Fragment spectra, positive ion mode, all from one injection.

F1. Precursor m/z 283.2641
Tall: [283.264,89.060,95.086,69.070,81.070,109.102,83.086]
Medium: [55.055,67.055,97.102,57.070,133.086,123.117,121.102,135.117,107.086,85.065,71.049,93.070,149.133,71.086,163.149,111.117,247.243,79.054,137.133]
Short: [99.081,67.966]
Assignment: Likely formula C18H34O2 ([M+H]+, ion C18H35O2+). RT = 7.1 min

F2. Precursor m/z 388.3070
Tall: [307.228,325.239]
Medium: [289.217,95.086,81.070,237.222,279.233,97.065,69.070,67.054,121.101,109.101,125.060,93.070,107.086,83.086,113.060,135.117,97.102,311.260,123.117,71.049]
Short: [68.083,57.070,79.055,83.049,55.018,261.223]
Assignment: Fragment formulas: 325.239 C19H33O4+, 307.228 C19H31O3+. Likely formula C21H38O5 ([M+NH4]+, ion C21H42NO5+). RT = 7.3 min

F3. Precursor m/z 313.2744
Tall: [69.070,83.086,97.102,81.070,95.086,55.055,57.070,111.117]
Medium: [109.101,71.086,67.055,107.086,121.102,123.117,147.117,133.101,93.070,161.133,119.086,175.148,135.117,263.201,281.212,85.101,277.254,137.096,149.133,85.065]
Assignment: Assigned ions: 97.102 C7H13+, 83.086 C6H11+, 81.070 C6H9+, 69.070 C5H9+. Composition C19H37O3+; not identified further. RT = 7.3 min

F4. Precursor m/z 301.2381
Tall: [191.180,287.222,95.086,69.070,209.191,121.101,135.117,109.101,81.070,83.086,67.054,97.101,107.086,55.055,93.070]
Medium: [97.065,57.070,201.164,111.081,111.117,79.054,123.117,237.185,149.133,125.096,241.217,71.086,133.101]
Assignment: Assigned ions: 209.191 C14H25O+, 191.180 C14H23+, 135.117 C10H15+, 109.101 C8H13+, 95.086 C7H11+, 69.070 C5H9+. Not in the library, but it fragments like MG 16:1 offset by -28.0313 = -C2H4. Formula C17H32O4, [M+H]+. Likely change: C2H4 fewer (chain two carbons shorter). The formula is firmer than the structure. RT = 7.3 min

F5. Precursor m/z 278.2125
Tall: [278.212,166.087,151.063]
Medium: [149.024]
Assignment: Putatively 2-Ethylhexyl 4-(dimethylamino)benzoate (C17H27NO2, [M+H]+): CCCCC(CC)COC(=O)c1ccc(N(C)C)cc1 Could also be Terbucarb (CNC(=O)Oc1c(C(C)(C)C)cc(C)cc1C(C)(C)C). RT = 7.4 min

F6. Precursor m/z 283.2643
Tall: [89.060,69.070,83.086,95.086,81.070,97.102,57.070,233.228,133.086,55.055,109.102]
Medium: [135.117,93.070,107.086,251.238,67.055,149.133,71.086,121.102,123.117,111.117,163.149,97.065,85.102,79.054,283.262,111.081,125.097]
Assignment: Likely formula C18H34O2 ([M+H]+, ion C18H35O2+). RT = 7.4 min

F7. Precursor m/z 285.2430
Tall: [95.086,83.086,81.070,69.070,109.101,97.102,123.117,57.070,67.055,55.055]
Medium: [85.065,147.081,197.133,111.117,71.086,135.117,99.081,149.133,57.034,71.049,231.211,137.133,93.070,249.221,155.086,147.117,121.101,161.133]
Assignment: Peaks explained: 95.086 C7H11+, 83.086 C6H11+, 81.070 C6H9+, 69.070 C5H9+. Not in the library, but it fragments like FA 18:2;O offset by -12.0000 = -C. Formula C17H32O3, [M+H]+. Treat the relationship as a lead only. RT = 7.5 min

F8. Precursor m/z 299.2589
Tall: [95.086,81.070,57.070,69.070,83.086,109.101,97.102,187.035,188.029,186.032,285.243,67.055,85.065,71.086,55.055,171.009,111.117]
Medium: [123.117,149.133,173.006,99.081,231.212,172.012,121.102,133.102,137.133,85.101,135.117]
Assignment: Fragments: 109.101 C8H13+, 95.086 C7H11+, 83.086 C6H11+, 81.070 C6H9+, 69.070 C5H9+, 57.070 C4H9+. Likely formula C18H34O3 ([M+H]+, ion C18H35O3+). RT = 7.5 min.
Possible structures for C18H34O3 [M+H]+ (probability): 0.24 methyl 13-oxoheptadecanoate, CCCCC(=O)CCCCCCCCCCCC(=O)OC; 0.10 methyl 16-oxoheptadecanoate, COC(=O)CCCCCCCCCCCCCCC(C)=O; 0.04 methyl 2-tetradecan-2-yloxirane-2-carboxylate, CCCCCCCCCCCCC(C)C1(C(=O)OC)CO1; 0.62 none of these

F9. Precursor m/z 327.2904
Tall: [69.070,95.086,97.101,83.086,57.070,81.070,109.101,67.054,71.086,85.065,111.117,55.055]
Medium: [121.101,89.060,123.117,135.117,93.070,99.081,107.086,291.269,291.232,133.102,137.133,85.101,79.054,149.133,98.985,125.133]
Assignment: Fragments: 97.101 C7H13+, 95.086 C7H11+, 83.086 C6H11+, 69.070 C5H9+. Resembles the [M+H]+ spectrum of FA 18:1 (m/z 283.2632); the precursor differs by +C2H4O. So [M+H]+ of C20H38O3. The link is tentative. RT = 7.6 min

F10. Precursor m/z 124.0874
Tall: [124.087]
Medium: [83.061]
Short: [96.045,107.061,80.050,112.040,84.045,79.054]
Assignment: Composition C6H10N3+; not identified further. RT = 7.6 min

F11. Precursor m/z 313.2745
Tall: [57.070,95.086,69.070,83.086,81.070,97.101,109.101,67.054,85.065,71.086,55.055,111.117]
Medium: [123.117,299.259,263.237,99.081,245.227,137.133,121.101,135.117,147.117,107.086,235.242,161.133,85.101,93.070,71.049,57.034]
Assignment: Composition C19H37O3+; not identified further. Likely class: Fatty Acyls. RT = 7.9 min

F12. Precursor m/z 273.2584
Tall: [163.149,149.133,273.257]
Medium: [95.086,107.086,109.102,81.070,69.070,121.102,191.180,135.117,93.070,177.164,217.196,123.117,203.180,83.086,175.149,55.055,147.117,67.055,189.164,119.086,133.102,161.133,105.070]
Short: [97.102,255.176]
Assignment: Composition C20H33+; not identified further. RT = 8.0 min

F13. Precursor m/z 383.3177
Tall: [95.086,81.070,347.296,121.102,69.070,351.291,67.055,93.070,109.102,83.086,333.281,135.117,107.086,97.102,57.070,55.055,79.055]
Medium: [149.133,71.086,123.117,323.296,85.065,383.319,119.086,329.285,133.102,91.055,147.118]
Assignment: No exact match. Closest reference: FA 18:1;O methyl ester ([M+H-H2O]+ 295.2632), shifted by +88.0524 (+C4H8O2). That gives C23H43O4+. The formula is firmer than the structure. RT = 8.0 min

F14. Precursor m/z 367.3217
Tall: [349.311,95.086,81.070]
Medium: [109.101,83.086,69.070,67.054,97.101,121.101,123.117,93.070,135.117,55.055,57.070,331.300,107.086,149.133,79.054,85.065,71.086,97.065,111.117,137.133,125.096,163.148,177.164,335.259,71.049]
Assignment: Peaks explained: 349.311 C23H41O2+, 95.086 C7H11+, 81.070 C6H9+. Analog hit: FA 22:1 | [M+H]+ | delta +27.9949 | +CO. That gives C23H42O3 ([M+H]+). Treat the relationship as a lead only. RT = 8.1 min

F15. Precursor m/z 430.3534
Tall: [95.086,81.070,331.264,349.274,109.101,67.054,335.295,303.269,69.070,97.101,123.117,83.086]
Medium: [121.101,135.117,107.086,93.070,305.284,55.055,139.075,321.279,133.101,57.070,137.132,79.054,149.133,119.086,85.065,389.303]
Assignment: Likely formula C24H44O5 ([M+NH4]+, ion C24H48NO5+). RT = 8.2 min

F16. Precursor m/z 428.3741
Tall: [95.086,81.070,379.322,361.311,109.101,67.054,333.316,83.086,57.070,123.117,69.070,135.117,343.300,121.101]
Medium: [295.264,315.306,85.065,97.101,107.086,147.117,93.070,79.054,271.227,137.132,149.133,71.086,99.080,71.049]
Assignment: Composition C25H50NO4+; not identified further. RT = 8.2 min

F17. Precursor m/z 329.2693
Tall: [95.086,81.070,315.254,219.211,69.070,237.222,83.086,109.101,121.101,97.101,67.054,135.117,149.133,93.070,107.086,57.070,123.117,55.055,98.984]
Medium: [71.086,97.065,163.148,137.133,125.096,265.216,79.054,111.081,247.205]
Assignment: Likely formula C19H36O4 ([M+H]+, ion C19H37O4+). RT = 8.3 min

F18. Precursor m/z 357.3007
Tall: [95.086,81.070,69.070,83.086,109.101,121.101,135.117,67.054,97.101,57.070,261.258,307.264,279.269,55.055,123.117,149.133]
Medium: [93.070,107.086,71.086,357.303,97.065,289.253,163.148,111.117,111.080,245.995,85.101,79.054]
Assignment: [M+H]+ of MG 18:1, C21H40O4. RT = 8.3 min

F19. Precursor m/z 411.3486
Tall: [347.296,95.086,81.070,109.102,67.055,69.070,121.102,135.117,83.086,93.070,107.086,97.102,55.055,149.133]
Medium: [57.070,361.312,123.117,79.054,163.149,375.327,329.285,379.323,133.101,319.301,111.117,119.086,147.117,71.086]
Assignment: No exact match. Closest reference: MG 24:1 ([M+H]+ 441.3938), shifted by -30.0470 (-C2H6). Formula C25H46O4, [M+H]+. The scaffold is a hypothesis. RT = 8.4 min

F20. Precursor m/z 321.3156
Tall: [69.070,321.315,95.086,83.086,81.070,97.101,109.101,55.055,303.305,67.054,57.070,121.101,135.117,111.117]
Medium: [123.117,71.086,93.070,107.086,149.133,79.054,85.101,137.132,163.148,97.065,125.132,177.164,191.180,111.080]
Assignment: Composition C22H41O+; not identified further. Likely class: Fatty Acyls. RT = 8.5 min

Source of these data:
Source given for the study: community of organisms
Acquired on: Q Exactive Plus
Preparation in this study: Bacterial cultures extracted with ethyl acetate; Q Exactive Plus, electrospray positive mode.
Sample: method: Q Exactive Plus, positive ESI; extract: ethyl acetate; material: bacterial culture extract from marine coral isolate
Study: 18 Bacterial Strains 03092020
